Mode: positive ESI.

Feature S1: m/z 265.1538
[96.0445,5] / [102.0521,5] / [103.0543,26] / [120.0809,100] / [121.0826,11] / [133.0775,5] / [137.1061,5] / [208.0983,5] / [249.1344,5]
Ion C14H21N2O3+, likely [M+H]+ of C14H20N2O3; structure open. Likely class: Carboxylic acids and derivatives. Eluted at 1.5 min.
Fragment ions: 137.1061: C8H13N2+ | 120.0809: C8H10N+ | 103.0543: C8H7+ | 96.0445: C5H6NO+

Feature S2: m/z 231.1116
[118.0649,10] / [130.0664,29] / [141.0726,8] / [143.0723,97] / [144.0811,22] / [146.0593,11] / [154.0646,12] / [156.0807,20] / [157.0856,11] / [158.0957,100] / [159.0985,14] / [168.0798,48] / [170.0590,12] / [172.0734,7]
[M+H]+ of C13H14N2O2. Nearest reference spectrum Tetrahydroharman-3-carboxylic acid, CC1NC(C(=O)O)Cc2c1[nH]c1ccccc21; the fit is partial, so an isomer is as likely. Belongs to Alkaloids and derivatives / Harmala alkaloids. Eluted at 2.1 min.
Fragment ions: 168.0798: C12H10N+ (CH5NO2 lost) | 158.0957: C11H12N+ (C2H3NO2 lost) | 156.0807: C11H10N+ (C2H5NO2 lost) | 154.0646: C11H8N+ (C2H7NO2 lost) | 146.0593: C9H8NO+ (C4H7NO lost) | 144.0811: C10H10N+ (C3H5NO2 lost) | 143.0723: C10H9N+• | 118.0649: C8H8N+

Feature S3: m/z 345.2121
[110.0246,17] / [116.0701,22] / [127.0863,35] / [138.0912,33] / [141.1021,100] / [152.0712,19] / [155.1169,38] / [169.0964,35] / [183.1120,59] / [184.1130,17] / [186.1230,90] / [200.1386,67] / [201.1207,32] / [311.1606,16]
Ion C15H29N4O5+, likely [M+H]+ of C15H28N4O5; structure open. Eluted at 2.4 min.
Fragment ions: 200.1386: C9H18N3O2+ | 186.1230: C8H16N3O2+ | 183.1120: C9H15N2O2+ | 169.0964: C8H13N2O2+ | 155.1169: C8H15N2O+ | 152.0712: C8H10NO2+ | 141.1021: C7H13N2O+ | 138.0912: C8H12NO+ | 127.0863: C6H11N2O+ | 116.0701: C5H10NO2+

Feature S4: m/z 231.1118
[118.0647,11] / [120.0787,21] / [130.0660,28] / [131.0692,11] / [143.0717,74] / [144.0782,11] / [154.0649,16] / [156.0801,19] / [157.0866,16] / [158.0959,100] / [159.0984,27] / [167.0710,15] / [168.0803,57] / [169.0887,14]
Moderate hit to Tetrahydroharman-3-carboxylic acid, CC1NC(C(=O)O)Cc2c1[nH]c1ccccc21; C13H14N2O2 as [M+H]+. The formula is firmer than the structure. Class: Harmala alkaloids. Eluted at 2.7 min.
Fragment ions: 169.0887: C12H11N+• | 168.0803: C12H10N+ (CH5NO2 lost) | 158.0959: C11H12N+ (C2H3NO2 lost) | 156.0801: C11H10N+ (C2H5NO2 lost) | 154.0649: C11H8N+ (C2H7NO2 lost) | 143.0717: C10H9N+• | 118.0647: C8H8N+

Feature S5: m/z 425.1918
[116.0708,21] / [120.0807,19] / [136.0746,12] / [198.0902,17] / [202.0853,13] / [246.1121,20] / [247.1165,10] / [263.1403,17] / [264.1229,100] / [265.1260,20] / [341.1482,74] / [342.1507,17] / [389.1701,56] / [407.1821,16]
Ion C20H29N2O8+, likely [M+H]+ of C20H28N2O8; structure open. Likely class: Carboxylic acids and derivatives. Eluted at 2.9 min.
Candidates for C20H28N2O8 [M+H]+, with the chance of each: 19% O=C(CNC(Cc1ccccc1)C(=O)N1CCCC1C(=O)O)C(O)C(O)C(O)CO (in silico) | 4% O=C(O)C1CCCN1C(=O)C(Cc1ccccc1)NCC1(O)OC(CO)C(O)C1O (in silico) | 77% none of these
Fragment ions: 407.1821: C20H27N2O7+ (H2O lost) | 389.1701: C20H25N2O6+ (2 H2O lost) | 341.1482: C19H21N2O4+ (CH8O4 lost) | 264.1229: C14H18NO4+ | 247.1165: C11H19O6+ | 246.1121: C14H16NO3+ | 202.0853: C12H12NO2+ | 198.0902: C13H12NO+ | 136.0746: C8H10NO+ | 120.0807: C8H10N+ | 116.0708: C5H10NO2+

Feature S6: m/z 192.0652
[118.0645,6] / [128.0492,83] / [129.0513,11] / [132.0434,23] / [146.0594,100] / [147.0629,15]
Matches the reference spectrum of (2-oxo-2,3-dihydro-1H-indol-3-yl)acetic acid. Formula C10H9NO3, ion [M+H]+, structure O=C(O)CC1C(O)=Nc2ccccc21. Compound class: Organoheterocyclic compounds / Indoles and derivatives. Eluted at 3.0 min.
Fragment ions: 146.0594: C9H8NO+ (CH2O2 lost) | 132.0434: C8H6NO+ (C2H4O2 lost) | 128.0492: C9H6N+ (CH2O2 + H2O lost) | 118.0645: C8H8N+ (C2H2O3 lost)

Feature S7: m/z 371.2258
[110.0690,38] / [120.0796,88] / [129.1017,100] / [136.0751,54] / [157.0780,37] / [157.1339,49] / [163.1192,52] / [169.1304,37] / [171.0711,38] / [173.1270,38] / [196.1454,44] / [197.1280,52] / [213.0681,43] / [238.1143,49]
Not annotated. Eluted at 3.1 min.

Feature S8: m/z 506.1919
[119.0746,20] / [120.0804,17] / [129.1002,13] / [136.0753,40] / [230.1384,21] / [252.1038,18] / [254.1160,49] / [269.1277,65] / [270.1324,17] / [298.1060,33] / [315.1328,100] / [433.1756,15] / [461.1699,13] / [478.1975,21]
Ion C27H28N3O7+, likely [M+H]+ of C27H27N3O7; structure open. Likely class: Carboxylic acids and derivatives. Eluted at 3.2 min.
Candidates for C27H27N3O7 [M+H]+, with the chance of each: 14% NC1Cc2ccc(O)c(c2)Oc2ccc(cc2)CC(C(=O)O)NC(=O)C(Cc2ccc(O)cc2)NC1=O (in silico) | 3% NC1Cc2ccc(cc2)Oc2cc(ccc2O)CC(C(=O)O)N=C(O)C(Cc2ccc(O)cc2)N=C1O (in silico) | 83% none of these
Fragment ions: 478.1975: C26H28N3O6+ (CO lost) | 461.1699: C26H25N2O6+ (CH3NO lost) | 433.1756: C25H25N2O5+ (C2H3NO2 lost) | 315.1328: C17H19N2O4+ | 298.1060: C17H16NO4+ | 269.1277: C16H17N2O2+ | 254.1160: C16H16NO2+ | 230.1384: C11H20NO4+ | 136.0753: C8H10NO+ | 120.0804: C8H10N+

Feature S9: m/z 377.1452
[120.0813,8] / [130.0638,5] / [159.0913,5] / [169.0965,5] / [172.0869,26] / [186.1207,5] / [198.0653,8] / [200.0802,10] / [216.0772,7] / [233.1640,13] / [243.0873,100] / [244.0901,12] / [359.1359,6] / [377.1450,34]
Best structure, with high confidence: Riboflavin, Cc1cc2nc3c(=O)[nH]c(=O)nc-3n(CC(O)C(O)C(O)CO)c2cc1C (C17H20N4O6, [M+H]+). Likely class: Pteridines and derivatives. Eluted at 3.2 min.
Candidates for C17H20N4O6 [M+H]+, with the chance of each: 90% Riboflavin, Cc1cc2nc3c(=O)[nH]c(=O)nc-3n(CC(O)C(O)C(O)CO)c2cc1C | 10% none of these
Fragment ions: 377.1450: C17H21N4O6+ precursor | 359.1359: C17H19N4O5+ (H2O lost) | 233.1640: C14H21N2O+ | 216.0772: C11H10N3O2+ | 200.0802: C11H10N3O+ | 198.0653: C11H8N3O+ | 172.0869: C10H10N3+ | 169.0965: C8H13N2O2+ | 159.0913: C10H11N2+ | 130.0638: C9H8N+ | 120.0813: C8H10N+

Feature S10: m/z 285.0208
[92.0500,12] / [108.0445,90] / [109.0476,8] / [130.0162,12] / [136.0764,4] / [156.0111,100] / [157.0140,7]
[M+H]+ of C10H9ClN4O2S. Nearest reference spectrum Sulfachloropyridazine, Nc1ccc(S(=O)(=O)Nc2ccc(Cl)nn2)cc1; the fit is partial, so an isomer is as likely. The isomer Sulfaclozine (Nc1ccc(S(=O)(=O)Nc2cncc(Cl)n2)cc1) fits about as well. Belongs to Benzenoids > Benzene and substituted derivatives. Eluted at 3.5 min.
Fragment ions: 156.0111: C6H6NO2S+ | 130.0162: C4H5ClN3+ | 108.0445: C6H6NO+ | 92.0500: C6H6N+

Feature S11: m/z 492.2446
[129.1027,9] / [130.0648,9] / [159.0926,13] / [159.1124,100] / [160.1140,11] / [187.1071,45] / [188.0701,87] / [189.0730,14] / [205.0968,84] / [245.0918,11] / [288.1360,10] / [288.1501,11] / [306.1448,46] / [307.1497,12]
Ion C23H34N5O7+, likely [M+H]+ of C23H33N5O7; structure open. Eluted at 3.7 min.
Candidates for C23H33N5O7 [M+H]+, with the chance of each: 18% CC(C)C(NC(=O)C(N)CO)C(=O)NC(C(=O)NC(Cc1c[nH]c2ccccc12)C(=O)O)C(C)O (in silico) | 82% none of these
Fragment ions: 306.1448: C15H20N3O4+ | 288.1501: C7H22N5O7+ | 288.1360: C20H18NO+ | 245.0918: C13H13N2O3+ | 205.0968: C11H13N2O2+ | 188.0701: C11H10NO2+ | 187.1071: C8H15N2O3+ | 159.1124: C7H15N2O2+ | 130.0648: C9H8N+ | 129.1027: C6H13N2O+

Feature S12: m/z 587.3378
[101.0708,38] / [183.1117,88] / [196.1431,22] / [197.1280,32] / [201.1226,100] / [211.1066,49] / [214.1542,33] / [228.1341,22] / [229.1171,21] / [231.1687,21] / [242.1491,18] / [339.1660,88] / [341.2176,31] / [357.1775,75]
Ion C26H47N6O9+, likely [M+H]+ of C26H46N6O9; structure open. Likely class: Carboxylic acids and derivatives. Eluted at 3.7 min.
Fragment ions: 242.1491: C11H20N3O3+ | 231.1687: C11H23N2O3+ | 229.1171: C10H17N2O4+ | 228.1341: C10H18N3O3+ | 214.1542: C10H20N3O2+ | 211.1066: C10H15N2O3+ | 201.1226: C9H17N2O3+ | 197.1280: C10H17N2O2+ | 196.1431: C10H18N3O+ | 183.1117: C9H15N2O2+ | 101.0708: C4H9N2O+

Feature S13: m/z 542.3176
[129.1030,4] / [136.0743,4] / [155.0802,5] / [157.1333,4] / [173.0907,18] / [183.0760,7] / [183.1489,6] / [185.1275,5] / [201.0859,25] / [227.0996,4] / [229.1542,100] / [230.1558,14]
Ion C25H44N5O8+, likely [M+H]+ of C25H43N5O8; structure open. Likely class: Polypeptides. Eluted at 4.1 min.
Fragment ions: 229.1542: C11H21N2O3+ | 201.0859: C8H13N2O4+ | 185.1275: C9H17N2O2+ | 183.1489: C10H19N2O+ | 183.0760: C8H11N2O3+ | 157.1333: C8H17N2O+ | 155.0802: C7H11N2O2+ | 129.1030: C6H13N2O+

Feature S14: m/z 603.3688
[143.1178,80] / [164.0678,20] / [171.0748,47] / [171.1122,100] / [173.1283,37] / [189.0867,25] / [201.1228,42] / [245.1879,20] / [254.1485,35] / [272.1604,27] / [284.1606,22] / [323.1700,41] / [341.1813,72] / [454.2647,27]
Ion C27H51N6O9+, likely [M+H]+ of C27H50N6O9; structure open. Likely class: Carboxylic acids and derivatives. Eluted at 4.2 min.
Fragment ions: 454.2647: C21H36N5O6+ | 284.1606: C13H22N3O4+ | 272.1604: C12H22N3O4+ | 254.1485: C12H20N3O3+ | 201.1228: C9H17N2O3+ | 173.1283: C8H17N2O2+ | 171.1122: C8H15N2O2+ | 143.1178: C7H15N2O+

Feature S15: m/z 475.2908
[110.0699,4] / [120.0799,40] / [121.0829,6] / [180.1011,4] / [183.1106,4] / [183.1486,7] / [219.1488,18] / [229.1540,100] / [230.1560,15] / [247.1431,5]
Ion C25H39N4O5+, likely [M+H]+ of C25H38N4O5; structure open. Eluted at 4.6 min.
Candidates for C25H38N4O5 [M+H]+, with the chance of each: 12% CCC(C)C(NC(=O)C1CCCN1C(=O)C(Cc1ccccc1)NC(=O)C(N)C(C)C)C(=O)O (in silico) | 5% CC(C)CC(NC(=O)C1CCCN1C(=O)C(Cc1ccccc1)NC(=O)C(N)C(C)C)C(=O)O (in silico) | 83% none of these
Fragment ions: 247.1431: C14H19N2O2+ | 229.1540: C11H21N2O3+ | 219.1488: C13H19N2O+ | 183.1486: C10H19N2O+ | 180.1011: C10H14NO2+ | 120.0799: C8H10N+

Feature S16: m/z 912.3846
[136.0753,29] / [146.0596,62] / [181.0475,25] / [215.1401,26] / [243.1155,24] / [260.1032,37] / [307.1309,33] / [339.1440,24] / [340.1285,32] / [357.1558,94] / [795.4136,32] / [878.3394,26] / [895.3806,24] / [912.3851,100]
No confident match or formula. Eluted at 5.2 min.

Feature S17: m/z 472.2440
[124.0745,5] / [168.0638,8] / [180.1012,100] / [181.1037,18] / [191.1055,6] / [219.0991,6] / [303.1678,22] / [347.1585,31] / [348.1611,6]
Unknown. Eluted at 5.3 min.

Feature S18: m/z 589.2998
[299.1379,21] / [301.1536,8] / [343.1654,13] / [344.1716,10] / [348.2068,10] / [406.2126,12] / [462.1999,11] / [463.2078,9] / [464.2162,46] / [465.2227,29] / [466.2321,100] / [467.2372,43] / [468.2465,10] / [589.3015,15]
Ion C33H41N4O6+, likely [M+H]+ of C33H40N4O6; structure open. Likely class: Tetrapyrroles and derivatives. Eluted at 6.1 min.
Candidates for C33H40N4O6 [M+H]+, with the chance of each: 48% C=CC1=C(C)C(CC2=NC(=Cc3[nH]c(CC4NC(=O)C(C)=C4CC)c(C)c3CCC(=O)O)C(CCC(=O)O)=C2C)NC1=O | 52% none of these
Fragment ions: 589.3015: C33H41N4O6+ precursor | 468.2465: C26H34N3O5+ | 466.2321: C26H32N3O5+ | 465.2227: C26H31N3O5+• | 464.2162: C26H30N3O5+ | 463.2078: C28H31O6+ | 462.1999: C26H28N3O5+ | 406.2126: C24H28N3O3+ | 348.2068: C22H26N3O+ | 343.1654: C19H23N2O4+ | 301.1536: C17H21N2O3+ | 299.1379: C17H19N2O3+

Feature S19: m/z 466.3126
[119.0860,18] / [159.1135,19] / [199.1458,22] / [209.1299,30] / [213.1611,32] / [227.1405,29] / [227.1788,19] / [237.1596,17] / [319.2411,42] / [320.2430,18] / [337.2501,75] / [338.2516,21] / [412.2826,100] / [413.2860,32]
C26H43NO6, [M+H]+: glycocholic acid or an isomer (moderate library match). C1CC2C3C(O)CC4CC(O)CCC4(C)C3CC(O)C2(C)C1C(C)CCC(=O)NCC(=O)O Ambiguous: glycohyocholic acid (CC(CCC(=O)NCC(=O)O)C1CCC2C3C(O)C(O)C4CC(O)CCC4(C)C3CCC12C) fits too. Belongs to Lipids and lipid-like molecules / Steroids and steroid derivatives. Eluted at 6.4 min.
Fragment ions: 412.2826: C26H38NO3+ (3 H2O lost) | 337.2501: C24H33O+ | 319.2411: C24H31+ | 227.1788: C17H23+ | 119.0860: C9H11+

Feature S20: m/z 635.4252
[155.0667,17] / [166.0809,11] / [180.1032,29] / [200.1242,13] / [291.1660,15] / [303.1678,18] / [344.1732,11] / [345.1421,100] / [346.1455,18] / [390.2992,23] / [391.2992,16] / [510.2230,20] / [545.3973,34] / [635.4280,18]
No confident match or formula. Eluted at 7.0 min.

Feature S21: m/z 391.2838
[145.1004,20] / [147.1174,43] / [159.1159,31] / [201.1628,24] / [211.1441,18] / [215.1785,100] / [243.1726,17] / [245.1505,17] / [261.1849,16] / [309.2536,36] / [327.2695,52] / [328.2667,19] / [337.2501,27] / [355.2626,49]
[M+H]+ of C24H38O4. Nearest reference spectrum 12-Ketolithocholic acid, CC(CCC(=O)O)C1CCC2C3CCC4CC(O)CCC4(C)C3CC(=O)C12C; the fit is partial, so an isomer is as likely. Class: Steroids and steroid derivatives. Eluted at 7.4 min.
Fragment ions: 355.2626: C24H35O2+ (2 H2O lost) | 337.2501: C24H33O+ (3 H2O lost) | 327.2695: C23H35O+ (CH2O2 + H2O lost) | 261.1849: C17H25O2+ | 215.1785: C16H23+ | 201.1628: C15H21+ | 159.1159: C12H15+ | 147.1174: C11H15+ | 145.1004: C11H13+

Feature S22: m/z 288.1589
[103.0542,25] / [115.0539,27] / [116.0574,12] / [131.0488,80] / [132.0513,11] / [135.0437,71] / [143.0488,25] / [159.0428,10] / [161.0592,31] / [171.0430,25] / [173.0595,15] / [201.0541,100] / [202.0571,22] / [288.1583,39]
Composition C17H22NO3+; not identified further. Likely class: Benzodioxoles. Eluted at 7.5 min.
Fragment ions: 288.1583: C17H22NO3+ precursor | 201.0541: C12H9O3+ (C5H13N lost) | 173.0595: C11H9O2+ | 171.0430: C11H7O2+ | 161.0592: C10H9O2+ | 159.0428: C10H7O2+ | 143.0488: C10H7O+ | 135.0437: C8H7O2+ | 131.0488: C9H7O+ | 115.0539: C9H7+ | 103.0542: C8H7+

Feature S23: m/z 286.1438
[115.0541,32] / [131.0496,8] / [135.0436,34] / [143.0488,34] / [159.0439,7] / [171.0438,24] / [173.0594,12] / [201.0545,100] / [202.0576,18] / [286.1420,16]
C17H19NO3, seen as [M+H]+. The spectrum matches Piperine, c12cc(C=CC=CC(=O)N3CCCCC3)ccc1OCO2 (MSI level 2). No standard was run, so an isomer is possible. Compound class: Alkaloids and derivatives. Eluted at 7.6 min.
Fragment ions: 286.1420: C17H20NO3+ precursor | 201.0545: C12H9O3+ (C5H11N lost) | 173.0594: C11H9O2+ | 171.0438: C11H7O2+ | 159.0439: C10H7O2+ | 143.0488: C10H7O+ | 135.0436: C8H7O2+ | 131.0496: C9H7O+ | 115.0541: C9H7+

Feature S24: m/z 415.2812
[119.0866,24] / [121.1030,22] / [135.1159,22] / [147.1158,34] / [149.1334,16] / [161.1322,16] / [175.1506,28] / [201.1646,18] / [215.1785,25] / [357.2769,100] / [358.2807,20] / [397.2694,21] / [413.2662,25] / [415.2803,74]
Tentative: ChenoDeoxyCholic acid (C24H40O4, [M+Na]+), CC(CCC(=O)O)C1CCC2C3C(O)CC4CC(O)CCC4(C)C3CCC12C, or a close isomer. Alternative with the same formula: CC(CCC(=O)O)C1CCC2C3CCC4C(O)C(O)CCC4(C)C3CCC12C. Class: Lipids and lipid-like molecules / Steroids and steroid derivatives. Eluted at 7.7 min.
Fragment ions: 415.2803: C24H40NaO4+ precursor | 397.2694: C24H38NaO3+ (H2O lost) | 215.1785: C16H23+ | 161.1322: C12H17+ | 147.1158: C11H15+ | 135.1159: C10H15+

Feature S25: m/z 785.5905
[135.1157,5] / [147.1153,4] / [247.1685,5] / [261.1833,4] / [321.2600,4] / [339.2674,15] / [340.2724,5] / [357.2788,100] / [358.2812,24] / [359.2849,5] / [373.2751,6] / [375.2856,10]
Composition C48H81O8+; not identified further. Likely class: Steroids and steroid derivatives. Eluted at 7.7 min.
Candidates for C24H40O4 [2M+H]+, with the chance of each: 30% Deoxycholic acid, CC(CCC(=O)O)C1CCC2C3CCC4CC(O)CCC4(C)C3CC(O)C12C | 13% ChenoDeoxyCholic acid, CC(CCC(=O)O)C1CCC2C3C(O)CC4CC(O)CCC4(C)C3CCC12C | 5% Hyodeoxycholic acid, CC(CCC(=O)O)C1CCC2C3CC(O)C4CC(O)CCC4(C)C3CCC12C | 4% CC(CCC(=O)O)C1CCC2C3CCC4CC(O)CCC4(C)C3C(O)CC12C | 3% 1beta,3alpha-Dihydroxy-5beta-cholan-24-oic Acid, CC(CCC(=O)O)C1CCC2C3CCC4CC(O)CC(O)C4(C)C3CCC12C | 45% none of these
Fragment ions: 373.2751: C24H37O3+ | 357.2788: C24H37O2+ | 339.2674: C24H35O+ | 261.1833: C17H25O2+ | 247.1685: C16H23O2+ | 135.1157: C10H15+

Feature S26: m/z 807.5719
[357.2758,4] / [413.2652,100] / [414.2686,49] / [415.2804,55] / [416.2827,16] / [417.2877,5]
Composition C48H80NaO8+; not identified further. Likely class: Steroids and steroid derivatives. Eluted at 7.8 min.
Fragment ions: 415.2804: C24H40NaO4+

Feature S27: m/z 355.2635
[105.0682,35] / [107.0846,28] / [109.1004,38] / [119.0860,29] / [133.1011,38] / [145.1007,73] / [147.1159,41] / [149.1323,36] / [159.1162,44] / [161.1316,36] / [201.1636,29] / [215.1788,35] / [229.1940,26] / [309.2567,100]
Composition C24H35O2+; not identified further. Likely class: Steroids and steroid derivatives. May be an in-source fragment. Eluted at 7.8 min.
Fragment ions: 309.2567: C23H33+ (CH2O2 lost) | 229.1940: C17H25+ | 215.1788: C16H23+ | 201.1636: C15H21+ | 161.1316: C12H17+ | 159.1162: C12H15+ | 149.1323: C11H17+ | 147.1159: C11H15+ | 145.1007: C11H13+ | 133.1011: C10H13+ | 119.0860: C9H11+ | 109.1004: C8H13+ | 107.0846: C8H11+

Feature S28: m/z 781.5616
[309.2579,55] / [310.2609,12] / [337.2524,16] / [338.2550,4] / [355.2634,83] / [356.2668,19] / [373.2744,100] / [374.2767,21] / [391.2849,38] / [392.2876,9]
Composition C48H77O8+; not identified further. Likely class: Steroids and steroid derivatives. Eluted at 7.8 min.
Fragment ions: 391.2849: C24H39O4+ | 373.2744: C24H37O3+ | 355.2634: C24H35O2+ | 337.2524: C24H33O+ | 309.2579: C23H33+

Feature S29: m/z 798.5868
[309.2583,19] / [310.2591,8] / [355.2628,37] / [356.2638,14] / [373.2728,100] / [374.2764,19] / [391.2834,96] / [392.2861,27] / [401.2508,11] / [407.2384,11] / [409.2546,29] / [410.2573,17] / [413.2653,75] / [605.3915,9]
Composition C48H80NO8+; not identified further. This ion alone may not settle the call. Eluted at 7.9 min.
Fragment ions: 413.2653: C26H37O4+ | 410.2573: C30H34O+• | 407.2384: C30H31O+ | 401.2508: C21H37O7+ | 391.2834: C24H39O4+ | 373.2728: C24H37O3+ | 355.2628: C24H35O2+ | 309.2583: C23H33+

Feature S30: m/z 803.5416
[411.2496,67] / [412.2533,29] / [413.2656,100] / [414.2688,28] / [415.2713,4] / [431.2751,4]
Composition C48H76NaO8+; not identified further. Likely class: Steroids and steroid derivatives. Eluted at 7.9 min.
Fragment ions: 431.2751: C24H40NaO5+

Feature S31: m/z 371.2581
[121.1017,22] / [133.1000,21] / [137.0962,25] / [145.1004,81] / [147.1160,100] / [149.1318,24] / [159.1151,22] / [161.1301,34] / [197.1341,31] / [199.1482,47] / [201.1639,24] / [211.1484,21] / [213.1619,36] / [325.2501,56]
Composition C24H35O3+; not identified further. Likely class: Steroids and steroid derivatives. Eluted at 8.0 min.
Fragment ions: 325.2501: C23H33O+ (CH2O2 lost) | 213.1619: C16H21+ | 211.1484: C16H19+ | 201.1639: C15H21+ | 199.1482: C15H19+ | 149.1318: C11H17+ | 147.1160: C11H15+ | 145.1004: C11H13+ | 137.0962: C9H13O+ | 133.1000: C10H13+ | 121.1017: C9H13+

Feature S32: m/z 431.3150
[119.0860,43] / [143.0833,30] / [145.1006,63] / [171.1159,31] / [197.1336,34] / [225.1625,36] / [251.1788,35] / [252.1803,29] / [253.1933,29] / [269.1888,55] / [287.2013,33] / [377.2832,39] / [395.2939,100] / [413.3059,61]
Composition C27H43O4+; not identified further. Eluted at 8.0 min.
Fragment ions: 413.3059: C27H41O3+ (H2O lost) | 395.2939: C27H39O2+ (2 H2O lost) | 377.2832: C27H37O+ (3 H2O lost) | 287.2013: C19H27O2+ | 269.1888: C19H25O+ | 253.1933: C19H25+ | 225.1625: C17H21+ | 171.1159: C13H15+ | 145.1006: C11H13+ | 119.0860: C9H11+

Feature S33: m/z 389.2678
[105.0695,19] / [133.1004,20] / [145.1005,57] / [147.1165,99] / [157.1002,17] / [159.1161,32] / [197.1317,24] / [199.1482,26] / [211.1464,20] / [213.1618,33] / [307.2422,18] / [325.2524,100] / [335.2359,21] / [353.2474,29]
Composition C24H37O4+; not identified further. Likely class: Steroids and steroid derivatives. Eluted at 8.1 min.
Fragment ions: 353.2474: C24H33O2+ (2 H2O lost) | 335.2359: C24H31O+ (3 H2O lost) | 325.2524: C23H33O+ (CH2O2 + H2O lost) | 307.2422: C23H31+ (CH6O4 lost) | 213.1618: C16H21+ | 211.1464: C16H19+ | 199.1482: C15H19+ | 197.1317: C15H17+ | 159.1161: C12H15+ | 157.1002: C12H13+ | 147.1165: C11H15+ | 145.1005: C11H13+ | 133.1004: C10H13+ | 105.0695: C8H9+

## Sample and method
Listed for the study as a whole: Homo sapiens, Rattus norvegicus
Mass spectrometer: maXis
Preparation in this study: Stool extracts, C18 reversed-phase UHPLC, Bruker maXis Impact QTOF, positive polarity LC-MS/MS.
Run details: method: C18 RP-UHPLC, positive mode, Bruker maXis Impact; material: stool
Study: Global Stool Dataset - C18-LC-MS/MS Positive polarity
Keywords: Stool
